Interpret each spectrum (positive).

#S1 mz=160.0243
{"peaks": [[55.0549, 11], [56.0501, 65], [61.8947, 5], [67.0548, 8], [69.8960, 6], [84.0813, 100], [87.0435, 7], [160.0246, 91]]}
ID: Main product ions: 84.0813 C5H10N+, 67.0548 C5H7+, 56.0501 C3H6N+, 55.0549 C4H7+. Level 4: C6H10NS2+. Retention 176 s.

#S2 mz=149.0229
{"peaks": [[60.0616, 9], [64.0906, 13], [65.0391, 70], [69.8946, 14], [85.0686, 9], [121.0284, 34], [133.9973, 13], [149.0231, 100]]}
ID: Assigned ions: 121.0284 C7H5O2+, 65.0391 C5H5+. Composition C8H5O3+; not identified further. Estimated probability 0.97. Retention 172 s.

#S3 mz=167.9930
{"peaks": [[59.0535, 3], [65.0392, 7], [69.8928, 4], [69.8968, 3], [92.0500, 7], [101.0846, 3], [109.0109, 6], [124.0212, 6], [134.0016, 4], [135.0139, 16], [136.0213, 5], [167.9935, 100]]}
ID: Peaks explained: 124.0212 C6H6NS+, 109.0109 C6H5S+, 92.0500 C6H6N+, 65.0392 C5H5+. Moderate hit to 2-Mercaptobenzothiazole, c1cccc2sc(=S)[nH]c12; C7H5NS2 as [M+H]+. The formula is firmer than the structure. Retention 214 s.

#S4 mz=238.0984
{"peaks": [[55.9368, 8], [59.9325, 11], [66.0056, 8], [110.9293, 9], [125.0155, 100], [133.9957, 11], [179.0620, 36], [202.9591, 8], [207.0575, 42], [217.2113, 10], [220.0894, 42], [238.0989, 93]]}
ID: Assigned ions: 207.0575 C12H12ClO+, 125.0155 C7H6Cl+. C13H16ClNO, seen as [M+H]+; assigned to Ketamine, CNC1(c2ccccc2Cl)CCCCC1=O. Likely class: Benzene and substituted derivatives. Estimated probability 0.90. Retention 184 s.
Candidates for C13H16ClNO [M+H]+, with the chance of each: Ketamine, CNC1(c2ccccc2Cl)CCCCC1=O 0.90; other 0.10

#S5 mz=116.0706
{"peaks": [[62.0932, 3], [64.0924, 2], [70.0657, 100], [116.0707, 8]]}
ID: Composition C5H10NO2+; not identified further. Likely class: Carboxylic acids and derivatives. Estimated probability 0.92. Retention 644 s.
Candidates for C5H9NO2 [M+H]+, with the chance of each: Proline, O=C(O)C1CCCN1 0.32; other 0.68

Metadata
MS platform: Thermo Q Exactive Orbitrap
This injection: run type: blank
Study: Exogenous L-serine supply protects against retinopathy of prematurity in a murine model
